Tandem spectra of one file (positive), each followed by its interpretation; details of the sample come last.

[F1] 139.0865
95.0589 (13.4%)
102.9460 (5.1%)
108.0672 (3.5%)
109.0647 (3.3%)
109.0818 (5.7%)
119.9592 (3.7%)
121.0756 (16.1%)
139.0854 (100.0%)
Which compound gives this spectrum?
Ion C7H11N2O+, likely [M+H]+ of C7H10N2O; structure open. Confidence 0.93. Retention 1.4 min.
Possible structures for C7H10N2O [M+H]+ (probability): 0.12 3-(2-methyl-1H-imidazol-5-yl)prop-2-en-1-ol, Cc1ncc(C=CCO)[nH]1 | 0.05 2-(pyridin-2-ylamino)ethanol, OCCNc1ccccn1 | 0.05 2-(1-ethenylimidazol-2-yl)ethanol, C=Cn1ccnc1CCO | 0.78 other
Assigned peaks: m/z 139.0854 C7H11N2O+ precursor | m/z 121.0756 C7H9N2+ loss of H2O | m/z 95.0589 C5H7N2+ loss of C2H4O

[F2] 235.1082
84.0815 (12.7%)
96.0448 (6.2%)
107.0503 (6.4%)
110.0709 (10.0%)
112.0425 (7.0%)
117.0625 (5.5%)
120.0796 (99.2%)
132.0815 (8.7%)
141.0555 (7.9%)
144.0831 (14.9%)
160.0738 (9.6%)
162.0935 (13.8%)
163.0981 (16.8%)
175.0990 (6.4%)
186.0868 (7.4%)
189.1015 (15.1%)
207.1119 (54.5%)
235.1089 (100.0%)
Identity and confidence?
Ion formula C12H15N2O3+; adduct and structure open. Likely class: Carboxylic acids and derivatives. Confidence 0.95. Retention 1.4 min.
Possible structures (probability): 0.30 Ser-phe, NC(CO)C(=O)NC(Cc1ccccc1)C(=O)O as [M+H-H2O]+ | 0.20 CYCLO(-PHE-SER), O=C1NC(Cc2ccccc2)C(=O)NC1CO as [M+H]+ | 0.04 H-Phe-Ser-OH, NC(Cc1ccccc1)C(=O)NC(CO)C(=O)O as [M+H-H2O]+ | 0.46 other
Assigned peaks: m/z 235.1089 C12H15N2O3+ precursor | m/z 207.1119 C11H15N2O2+ loss of CO | m/z 189.1015 C11H13N2O+ loss of CH2O2 | m/z 160.0738 C10H10NO+ loss of C2H5NO2 | m/z 141.0555 C7H9O3+ loss of C5H6N2 | m/z 132.0815 C9H10N+ | m/z 120.0796 C8H10N+ | m/z 107.0503 C7H7O+ | m/z 96.0448 C5H6NO+ | m/z 84.0815 C5H10N+

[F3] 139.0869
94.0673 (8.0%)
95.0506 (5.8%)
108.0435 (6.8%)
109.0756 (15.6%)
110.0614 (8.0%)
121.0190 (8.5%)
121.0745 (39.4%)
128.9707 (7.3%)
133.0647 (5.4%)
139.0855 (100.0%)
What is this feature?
Ion C7H11N2O+, likely [M+H]+ of C7H10N2O; structure open. Confidence 0.93. Retention 1.4 min.
Possible structures for C7H10N2O [M+H]+ (probability): 0.26 3-(2-methyl-1H-imidazol-5-yl)prop-2-en-1-ol, Cc1ncc(C=CCO)[nH]1 | 0.07 (4-amino-5-methyl-3-pyridinyl)methanol, Cc1cncc(CO)c1N | 0.05 (N-aminoanilino)methanol, NN(CO)c1ccccc1 | 0.62 other
Assigned peaks: m/z 139.0855 C7H11N2O+ precursor | m/z 121.0745 C7H9N2+ loss of H2O | m/z 110.0614 C6H8NO+ loss of CH3N | m/z 109.0756 C6H9N2+ loss of CH2O | m/z 108.0435 C6H6NO+ loss of CH5N

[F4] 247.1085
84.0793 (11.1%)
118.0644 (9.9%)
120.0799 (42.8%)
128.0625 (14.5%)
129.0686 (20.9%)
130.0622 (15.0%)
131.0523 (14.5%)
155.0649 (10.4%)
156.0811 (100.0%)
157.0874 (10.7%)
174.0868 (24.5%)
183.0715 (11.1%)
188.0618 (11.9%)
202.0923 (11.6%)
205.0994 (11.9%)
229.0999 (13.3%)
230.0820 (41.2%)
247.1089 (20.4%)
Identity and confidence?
Ion C13H15N2O3+, likely [M+H]+ of C13H14N2O3; structure open. Confidence 0.92. Retention 1.4 min.
Possible structures for C13H14N2O3 [M+H]+ (probability): 0.50 O=C(O)C1Cc2c([nH]c3ccccc23)C(CO)N1 | 0.04 O=C(O)C1Cc2c([nH]c3ccccc23)CN1CO | 0.03 N-Acetyltryptophan, CC(=O)NC(Cc1c[nH]c2ccccc12)C(=O)O | 0.43 other
Assigned peaks: m/z 247.1089 C13H15N2O3+ precursor | m/z 230.0820 C13H12NO3+ loss of NH3 | m/z 156.0811 C11H10N+ loss of C2H5NO3 | m/z 129.0686 C10H9+ | m/z 120.0799 C8H10N+ | m/z 118.0644 C8H8N+ | m/z 84.0793 C5H10N+

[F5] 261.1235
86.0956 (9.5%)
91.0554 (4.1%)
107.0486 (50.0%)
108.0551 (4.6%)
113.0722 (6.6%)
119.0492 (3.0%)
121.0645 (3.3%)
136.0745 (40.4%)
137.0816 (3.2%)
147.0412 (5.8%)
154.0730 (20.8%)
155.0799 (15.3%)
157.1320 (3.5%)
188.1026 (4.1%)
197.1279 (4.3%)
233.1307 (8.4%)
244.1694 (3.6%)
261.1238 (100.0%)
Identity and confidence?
Level 3: C14H16N2O3 | [M+H]+ | cyclo(tyrosyl-prolyl) or isomer | c1(O)ccc(CC2N=C(O)C3CCCN3C2=O)cc1. Compound class: Organic acids and derivatives > Carboxylic acids and derivatives. Retention 1.4 min.
Assigned peaks: m/z 261.1238 C14H17N2O3+ precursor | m/z 155.0799 C7H11N2O2+ | m/z 136.0745 C8H10NO+ | m/z 119.0492 C8H7O+ | m/z 113.0722 C5H9N2O+ | m/z 107.0486 C7H7O+ | m/z 91.0554 C7H7+

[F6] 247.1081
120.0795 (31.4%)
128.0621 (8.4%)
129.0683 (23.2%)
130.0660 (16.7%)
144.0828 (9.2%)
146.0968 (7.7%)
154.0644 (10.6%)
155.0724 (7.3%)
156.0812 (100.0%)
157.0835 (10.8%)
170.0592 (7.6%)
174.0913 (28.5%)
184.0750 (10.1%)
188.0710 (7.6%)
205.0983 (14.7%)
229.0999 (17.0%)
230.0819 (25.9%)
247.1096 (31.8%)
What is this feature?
Ion C13H15N2O3+, likely [M+H]+ of C13H14N2O3; structure open. Confidence 0.94. Retention 1.4 min.
Possible structures for C13H14N2O3 [M+H]+ (probability): 0.50 O=C(O)C1Cc2c([nH]c3ccccc23)C(CO)N1 | 0.04 O=C(O)C1Cc2c([nH]c3ccccc23)CN1CO | 0.03 N-Acetyltryptophan, CC(=O)NC(Cc1c[nH]c2ccccc12)C(=O)O | 0.43 other
Assigned peaks: m/z 247.1096 C13H15N2O3+ precursor | m/z 230.0819 C13H12NO3+ loss of NH3 | m/z 205.0983 C11H13N2O2+ loss of C2H2O | m/z 188.0710 C11H10NO2+ loss of C2H5NO | m/z 184.0750 C12H10NO+ loss of CH5NO2 | m/z 174.0913 C11H12NO+ loss of C2H3NO2 | m/z 170.0592 C11H8NO+ loss of C2H7NO2 | m/z 156.0812 C11H10N+ loss of C2H5NO3 | m/z 154.0644 C11H8N+ loss of C2H7NO3 | m/z 146.0968 C10H12N+ | m/z 130.0660 C9H8N+ | m/z 129.0683 C10H9+ | m/z 120.0795 C8H10N+

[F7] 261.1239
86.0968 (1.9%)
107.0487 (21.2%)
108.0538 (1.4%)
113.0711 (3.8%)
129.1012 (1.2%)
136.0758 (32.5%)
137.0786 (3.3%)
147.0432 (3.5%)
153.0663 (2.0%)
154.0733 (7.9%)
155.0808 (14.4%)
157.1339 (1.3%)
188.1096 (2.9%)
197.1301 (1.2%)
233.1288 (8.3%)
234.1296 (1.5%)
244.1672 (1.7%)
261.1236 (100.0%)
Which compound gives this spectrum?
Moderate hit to cyclo(tyrosyl-prolyl), O=C1C(Cc2ccc(O)cc2)N=C(O)C2CCCN12; C14H16N2O3 as [M+H]+. The formula is firmer than the structure. Class: Organic acids and derivatives / Carboxylic acids and derivatives. Retention 1.4 min.
Assigned peaks: m/z 261.1236 C14H17N2O3+ precursor | m/z 233.1288 C13H17N2O2+ loss of CO | m/z 155.0808 C7H11N2O2+ | m/z 153.0663 C7H9N2O2+ | m/z 147.0432 C9H7O2+ | m/z 136.0758 C8H10NO+ | m/z 113.0711 C5H9N2O+ | m/z 107.0487 C7H7O+

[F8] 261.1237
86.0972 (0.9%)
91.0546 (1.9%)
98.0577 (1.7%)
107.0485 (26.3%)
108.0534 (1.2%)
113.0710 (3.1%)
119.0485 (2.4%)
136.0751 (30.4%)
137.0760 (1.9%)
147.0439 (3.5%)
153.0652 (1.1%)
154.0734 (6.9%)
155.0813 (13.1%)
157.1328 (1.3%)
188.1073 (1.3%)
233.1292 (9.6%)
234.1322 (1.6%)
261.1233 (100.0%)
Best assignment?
Level 3: C14H16N2O3 | [M+H]+ | cyclo(tyrosyl-prolyl) or isomer | O=C1C(Cc2ccc(O)cc2)N=C(O)C2CCCN12. Compound class: Organic acids and derivatives > Carboxylic acids and derivatives. Retention 1.5 min.
Assigned peaks: m/z 261.1233 C14H17N2O3+ precursor | m/z 233.1292 C13H17N2O2+ loss of CO | m/z 188.1073 C12H14NO+ loss of C2H3NO2 | m/z 155.0813 C7H11N2O2+ | m/z 153.0652 C7H9N2O2+ | m/z 147.0439 C9H7O2+ | m/z 136.0751 C8H10NO+ | m/z 119.0485 C8H7O+ | m/z 113.0710 C5H9N2O+ | m/z 107.0485 C7H7O+ | m/z 91.0546 C7H7+

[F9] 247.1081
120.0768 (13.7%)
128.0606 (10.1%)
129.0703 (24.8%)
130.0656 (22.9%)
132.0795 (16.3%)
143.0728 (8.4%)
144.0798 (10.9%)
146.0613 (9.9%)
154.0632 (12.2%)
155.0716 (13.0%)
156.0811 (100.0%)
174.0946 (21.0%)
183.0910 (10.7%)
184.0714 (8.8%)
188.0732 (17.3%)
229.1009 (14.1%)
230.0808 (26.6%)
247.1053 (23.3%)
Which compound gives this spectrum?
Ion C13H15N2O3+, likely [M+H]+ of C13H14N2O3; structure open. Confidence 0.93. Retention 1.5 min.
Possible structures for C13H14N2O3 [M+H]+ (probability): 0.50 O=C(O)C1Cc2c([nH]c3ccccc23)C(CO)N1 | 0.04 O=C(O)C1Cc2c([nH]c3ccccc23)CN1CO | 0.03 N-Acetyltryptophan, CC(=O)NC(Cc1c[nH]c2ccccc12)C(=O)O | 0.43 other
Assigned peaks: m/z 247.1053 C13H15N2O3+ precursor | m/z 230.0808 C13H12NO3+ loss of NH3 | m/z 183.0910 C12H11N2+ loss of CH2O2 + H2O | m/z 156.0811 C11H10N+ loss of C2H5NO3 | m/z 155.0716 C8H11O3+ loss of C5H4N2 | m/z 154.0632 C11H8N+ loss of C2H7NO3 | m/z 146.0613 C9H8NO+ | m/z 144.0798 C10H10N+ | m/z 132.0795 C9H10N+ | m/z 130.0656 C9H8N+ | m/z 129.0703 C10H9+

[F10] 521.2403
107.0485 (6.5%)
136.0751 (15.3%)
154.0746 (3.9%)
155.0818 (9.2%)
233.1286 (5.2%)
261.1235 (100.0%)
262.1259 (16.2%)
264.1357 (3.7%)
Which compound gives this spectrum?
Ion formula C28H33N4O6+; adduct and structure open. Likely class: Carboxylic acids and derivatives. Confidence 1.00. Retention 1.5 min.
Assigned peaks: m/z 261.1235 C14H17N2O3+ | m/z 233.1286 C13H17N2O2+ | m/z 155.0818 C7H11N2O2+ | m/z 136.0751 C8H10NO+ | m/z 107.0485 C7H7O+

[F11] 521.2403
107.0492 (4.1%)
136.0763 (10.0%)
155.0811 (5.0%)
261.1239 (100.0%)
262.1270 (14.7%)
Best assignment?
Ion formula C28H33N4O6+; adduct and structure open. Likely class: Carboxylic acids and derivatives. Confidence 1.00. Retention 1.5 min.
Assigned peaks: m/z 261.1239 C14H17N2O3+ | m/z 155.0811 C7H11N2O2+ | m/z 136.0763 C8H10NO+ | m/z 107.0492 C7H7O+

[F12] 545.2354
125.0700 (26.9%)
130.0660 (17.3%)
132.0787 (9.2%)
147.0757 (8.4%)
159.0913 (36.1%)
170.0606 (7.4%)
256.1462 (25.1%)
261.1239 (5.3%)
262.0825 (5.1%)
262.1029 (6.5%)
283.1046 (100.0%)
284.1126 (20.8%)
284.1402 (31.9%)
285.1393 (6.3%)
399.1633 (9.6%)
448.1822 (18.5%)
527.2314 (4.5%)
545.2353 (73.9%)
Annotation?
Ion C25H33N6O8+, likely [M+H]+ of C25H32N6O8; structure open. Likely class: Polypeptides. Confidence 0.97. Retention 1.5 min.
Possible structures for C25H32N6O8 [M+H]+ (probability): 0.21 NC(=O)CCC(NC(=O)C(CC(=O)O)NC(=O)C(Cc1c[nH]c2ccccc12)NC(=O)C1CCCN1)C(=O)O (in silico) | 0.79 other
Assigned peaks: m/z 545.2353 C25H33N6O8+ precursor | m/z 448.1822 C20H26N5O7+ loss of C5H7NO | m/z 262.1029 C9H16N3O6+ | m/z 262.0825 C12H12N3O4+ | m/z 261.1239 C14H17N2O3+ | m/z 256.1462 C15H18N3O+ | m/z 170.0606 C11H8NO+ | m/z 159.0913 C10H11N2+ | m/z 147.0757 C5H11N2O3+ | m/z 130.0660 C9H8N+ | m/z 125.0700 C6H9N2O+

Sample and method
Source given for the study: Escherichia coli
Mass spectrometer: maXis 4G
Preparation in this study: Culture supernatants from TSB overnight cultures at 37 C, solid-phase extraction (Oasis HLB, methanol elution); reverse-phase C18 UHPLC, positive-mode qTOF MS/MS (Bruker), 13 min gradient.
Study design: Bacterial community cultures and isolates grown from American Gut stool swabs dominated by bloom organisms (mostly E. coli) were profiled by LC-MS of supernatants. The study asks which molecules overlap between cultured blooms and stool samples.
Sample metadata: extract: solid-phase extraction, methanol eluate; medium: tryptic soy broth; material: culture supernatant
Project: AMG Bloom Attack
Accession: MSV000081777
